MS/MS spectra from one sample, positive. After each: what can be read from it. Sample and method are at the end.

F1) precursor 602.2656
msms = {70.065: (100.0, "C4H8N+"), 217.134: (55.2, "C13H17N2O+"), 116.071: (29.8, "C5H10NO2+"), 245.129: (15.7, "C14H17N2O2+"), 340.133: (12.1, "C15H22N3O4S+"), 167.082: (8.4, "C8H11N2O2+"), 218.137: 8.0, 360.193: 7.4, 120.081: (4.3, "C8H10N+"), 71.069: 4.0, 263.139: 3.9, 246.132: 3.6, 459.206: 3.1, 361.196: 2.7, 257.096: 2.7, 215.085: 2.6, 341.136: 2.5}
Annotation?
C29H40N5O7S+; most likely C29H39N5O7S as [M+H]+. No structure assigned. Likely class: Polypeptides. (p = 0.99). tR 5.2 min.
Chance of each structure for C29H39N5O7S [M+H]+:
- 0.21 CSCCC(NC(=O)C1CCC(=O)N1)C(=O)N1CCCC1C(=O)NC(Cc1ccccc1)C(=O)N1CCCC1C(=O)O (in silico)
- 0.79 other

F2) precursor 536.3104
msms = {70.066: (100.0, "C4H8N+"), 326.208: (84.1, "C16H28N3O4+"), 229.155: (59.6, "C11H21N2O3+"), 327.211: 9.9, 116.071: (8.7, "C5H10NO2+"), 86.097: (8.4, "C5H12N+"), 519.346: 7.0, 153.971: 6.9, 456.952: 6.1, 154.807: 6.1, 163.018: 5.8, 492.274: 5.7, 150.973: 5.6, 147.077: (5.6, "C5H11N2O3+"), 149.812: 5.5, 84.982: 5.0, 87.906: 4.7}
What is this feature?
C26H42N5O7+; most likely C26H41N5O7 as [M+H]+. No structure assigned. (p = 0.96). tR 5.3 min.
Chance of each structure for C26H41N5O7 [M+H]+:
- 0.08 CC(C)CC(NC(=O)C1CCCN1C(=O)C1CCCN1C(=O)C(NC(=O)C1CCC(=O)N1)C(C)C)C(=O)O (in silico)
- 0.05 CCC(C)C(NC(=O)C1CCCN1C(=O)C1CCCN1C(=O)C(NC(=O)C1CCC(=O)N1)C(C)C)C(=O)O (in silico)
- 0.87 other

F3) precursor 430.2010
msms = {70.065: (100.0, "C4H8N+"), 229.155: (28.9, "C11H21N2O3+"), 174.059: (26.2, "C7H12NO2S+"), 258.943: 5.3, 359.110: 4.6, 380.058: 4.2, 71.069: 4.1, 358.981: 4.0, 61.011: 4.0, 77.934: 3.6, 97.950: 3.4, 126.081: 3.2}
Identity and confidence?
C19H32N3O6S+; most likely C19H31N3O6S as [M+H]+. No structure assigned. (p = 0.95). tR 5.6 min.

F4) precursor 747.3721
msms = {70.065: (100.0, "C4H8N+"), 233.129: (68.4, "C13H17N2O2+"), 86.097: (28.1, "C5H12N+"), 261.124: (21.9, "C14H17N2O3+"), 116.071: (9.6, "C5H10NO2+"), 234.132: 8.7, 376.187: (7.4, "C19H26N3O5+"), 136.076: (7.2, "C8H10NO+"), 71.069: 3.6, 262.127: 2.9, 279.134: 2.8, 377.190: 2.2, 469.244: 2.1}
What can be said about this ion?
Composition C39H51N6O9+; not identified further. Likely class: Polypeptides. (p = 0.98). tR 5.7 min.

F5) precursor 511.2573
msms = {255.113: (100.0, "C15H15N2O2+"), 227.118: (48.3, "C14H15N2O+"), 283.108: (30.7, "C16H15N2O3+"), 70.065: (14.0, "C4H8N+"), 256.116: 12.1, 229.155: (10.2, "C11H21N2O3+"), 258.021: 8.7, 130.065: (8.5, "C9H8N+"), 294.715: 6.8, 118.898: 6.8, 194.028: 6.7, 138.037: 6.4, 117.140: (5.9, "C6H17N2+")}
What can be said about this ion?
C27H35N4O6+; most likely C27H34N4O6 as [M+H]+. No structure assigned. (p = 0.94). tR 5.9 min.

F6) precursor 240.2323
msms = {240.232: (100.0, "precursor"), 69.070: (45.0, "C5H9+ loss of C10H21NO"), 198.222: (44.0, "C13H28N+ loss of C2H2O"), 200.997: 34.0, 83.086: (32.0, "C6H11+ loss of C9H19NO"), 111.117: (26.6, "C8H15+ loss of C7H15NO"), 60.045: (25.8, "C2H6NO+ loss of C13H24"), 97.101: (23.8, "C7H13+ loss of C8H17NO"), 159.969: 16.9, 55.055: (15.3, "C4H7+ loss of C11H23NO"), 177.980: 14.1, 57.070: (12.1, "C4H9+ loss of C11H21NO"), 85.101: (7.0, "C6H13+ loss of C9H17NO"), 71.086: (6.5, "C5H11+ loss of C10H19NO"), 199.226: 6.4, 90.977: 6.4, 181.196: (6.3, "C13H25+ loss of C2H5NO"), 195.124: 6.1, 200.973: 5.3, 131.975: 5.1, 113.964: 4.3, 148.977: 4.1}
Annotation?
Composition C15H30NO+; not identified further. (p = 0.97). tR 6.1 min.

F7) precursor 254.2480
msms = {254.248: (100.0, "precursor"), 212.238: (43.7, "C14H30N+ loss of C2H2O"), 69.070: (37.8, "C5H9+ loss of C11H23NO"), 83.086: (32.4, "C6H11+ loss of C10H21NO"), 97.101: (17.9, "C7H13+ loss of C9H19NO"), 60.045: (16.1, "C2H6NO+ loss of C14H26"), 111.117: (13.5, "C8H15+ loss of C8H17NO"), 57.070: (11.6, "C4H9+ loss of C12H23NO"), 55.055: (9.9, "C4H7+ loss of C12H25NO"), 125.133: (9.2, "C9H17+ loss of C7H15NO"), 85.101: (7.4, "C6H13+ loss of C10H19NO"), 71.086: (7.3, "C5H11+ loss of C11H21NO"), 213.241: 6.8, 214.254: 2.7, 139.149: (2.7, "C10H19+ loss of C6H13NO"), 227.081: 1.9, 195.211: (1.9, "C14H27+ loss of C2H5NO"), 170.154: (1.8, "C10H20NO+ loss of C6H12"), 84.089: 1.7, 154.959: 1.5, 52.997: 1.3}
What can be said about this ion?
C16H32NO+; most likely C16H31NO as [M+H]+. No structure assigned. (p = 0.82). tR 6.1 min.

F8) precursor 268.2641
msms = {268.264: (100.0, "precursor"), 69.070: (44.1, "C5H9+ loss of C12H25NO"), 226.253: (40.8, "C15H32N+ loss of C2H2O"), 83.086: (39.2, "C6H11+ loss of C11H23NO"), 97.101: (28.0, "C7H13+ loss of C10H21NO"), 57.070: (19.6, "C4H9+"), 111.117: (17.6, "C8H15+ loss of C9H19NO"), 60.045: (14.7, "C2H6NO+"), 85.101: (13.1, "C6H13+ loss of C11H21NO"), 71.086: (10.3, "C5H11+ loss of C12H23NO"), 139.149: (10.0, "C10H19+ loss of C7H15NO"), 55.055: (10.0, "C4H7+"), 125.133: (8.2, "C9H17+ loss of C8H17NO"), 228.232: (4.6, "C14H30NO+ loss of C3H4"), 70.074: 3.1, 209.227: (3.1, "C15H29+ loss of C2H5NO"), 206.816: 2.8, 84.089: 1.9}
Best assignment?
Tentative composition C17H34NO+. (p = 0.88). tR 6.1 min.

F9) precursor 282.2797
msms = {282.279: (100.0, "precursor"), 69.070: (40.7, "C5H9+"), 223.064: 40.7, 240.269: (34.6, "C16H34N+ loss of C2H2O"), 225.043: 33.3, 97.101: (33.1, "C7H13+ loss of C11H23NO"), 83.086: (32.6, "C6H11+ loss of C12H25NO"), 111.117: (22.6, "C8H15+ loss of C10H21NO"), 71.086: (21.1, "C5H11+"), 60.045: (18.2, "C2H6NO+"), 57.070: (17.3, "C4H9+"), 55.055: (8.7, "C4H7+"), 85.101: (8.1, "C6H13+ loss of C12H23NO"), 241.272: 4.2, 98.105: 3.4, 226.042: 3.1, 227.022: 3.1, 125.133: (3.0, "C9H17+ loss of C9H19NO"), 224.064: 3.0, 139.148: (2.9, "C10H19+ loss of C8H17NO"), 235.730: 2.9, 171.863: 2.1}
Annotation?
Composition C18H36NO+; not identified further. (p = 0.93). tR 6.2 min.
Chance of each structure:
- 0.28 N-[(E)-hexadec-2-enyl]acetamide, CCCCCCCCCCCCCC=CCNC(C)=O as [M+H]+
- 0.04 N-[(2S,3R)-3-hydroxyhexadecan-2-yl]acetamide, CCCCCCCCCCCCCC(O)C(C)NC(C)=O as [M+H-H2O]+
- 0.68 other

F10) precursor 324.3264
msms = {324.326: (100.0, "precursor"), 83.086: (48.9, "C6H11+"), 57.070: (32.2, "C4H9+"), 69.070: (32.0, "C5H9+"), 282.316: (27.6, "C19H40N+ loss of C2H2O"), 97.101: (26.8, "C7H13+"), 282.911: 13.4, 111.117: (13.2, "C8H15+"), 71.086: (13.0, "C5H11+"), 60.045: (12.0, "C2H6NO+"), 85.101: (11.4, "C6H13+"), 55.055: (10.2, "C4H7+"), 59.050: (9.3, "C3H7O+"), 98.104: 7.9, 125.133: (7.6, "C9H17+ loss of C12H25NO"), 279.092: 7.2, 297.815: 6.7, 190.101: 6.2, 254.914: 5.8, 54.022: 4.6, 53.977: 4.2}
What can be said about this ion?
Composition C21H42NO+; not identified further. (p = 1.00). tR 6.3 min.

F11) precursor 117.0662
msms = {76.040: (100.0, "C2H6NO2+ loss of C2H3N"), 100.112: 12.7, 72.081: 6.1, 75.100: 3.4, 77.043: 2.7, 58.066: 2.2, 74.097: 2.1}
Which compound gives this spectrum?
Composition C4H9N2O2+; not identified further. (p = 0.97). tR 6.3 min.

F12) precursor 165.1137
msms = {124.087: (100.0, "C6H10N3+ loss of C2H3N"), 125.083: (34.8, "C5H9N4+ loss of C3H4"), 165.114: (13.0, "precursor"), 125.071: 12.6, 83.061: (10.9, "C4H7N2+ loss of C4H6N2"), 148.087: (8.6, "C8H10N3+ loss of NH3"), 125.091: 6.9, 125.108: (5.7, "C7H13N2+ loss of CN2"), 124.040: 3.4, 149.082: 2.4}
What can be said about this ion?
Composition C8H13N4+; not identified further. (p = 1.00). tR 6.8 min.

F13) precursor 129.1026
msms = {88.076: (100.0, "C4H10NO+ loss of C2H3N"), 87.092: (74.6, "C4H11N2+ loss of C2H2O"), 70.065: (58.2, "C4H8N+ loss of C2H5NO"), 59.061: (17.6, "C2H7N2+ loss of C4H6O"), 129.103: (13.8, "precursor"), 74.097: (12.0, "C4H12N+ loss of C2HNO"), 88.112: 9.7, 57.070: 3.7}
Best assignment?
Composition C6H13N2O+; not identified further. (p = 1.00). tR 6.8 min.

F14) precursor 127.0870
msms = {87.055: (100.0, "C3H7N2O+ loss of C3H4"), 86.060: (69.5, "C4H8NO+ loss of C2H3N"), 127.087: (61.8, "precursor"), 86.097: 52.8, 85.040: (36.1, "C3H5N2O+ loss of C3H6"), 59.061: (33.9, "C2H7N2+ loss of C4H4O"), 85.076: (29.2, "C4H9N2+ loss of C2H2O"), 82.065: (18.2, "C5H8N+ loss of CH3NO"), 87.092: 8.5, 60.045: (6.6, "C2H6NO+ loss of C4H5N"), 109.076: (6.4, "C6H9N2+ loss of H2O"), 99.092: (5.7, "C5H11N2+ loss of CO"), 88.076: 4.0, 68.050: 3.7, 69.034: 3.6, 103.035: 3.2}
Annotation?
Composition C6H11N2O+; not identified further. (p = 0.96). tR 6.9 min.

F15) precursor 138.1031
msms = {98.071: (100.0, "C4H8N3+ loss of C3H4"), 138.103: (58.3, "precursor"), 97.076: (49.6, "C5H9N2+ loss of C2H3N"), 57.045: (38.9, "C2H5N2+ loss of C5H7N"), 97.040: 6.0, 121.076: (4.0, "C7H9N2+ loss of NH3")}
What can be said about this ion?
Composition C7H12N3+; not identified further. (p = 0.99). tR 6.9 min.

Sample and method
Organism or sample type: Staphylococcus aureus
Instrument: Q Exactive
Preparation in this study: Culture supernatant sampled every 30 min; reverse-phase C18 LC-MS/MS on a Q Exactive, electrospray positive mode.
Run details: medium: cation-adjusted Mueller-Hinton broth; material: culture supernatant; time: 30 min; method: C18 reverse phase, positive ESI, Q Exactive; strain: USA300
Study: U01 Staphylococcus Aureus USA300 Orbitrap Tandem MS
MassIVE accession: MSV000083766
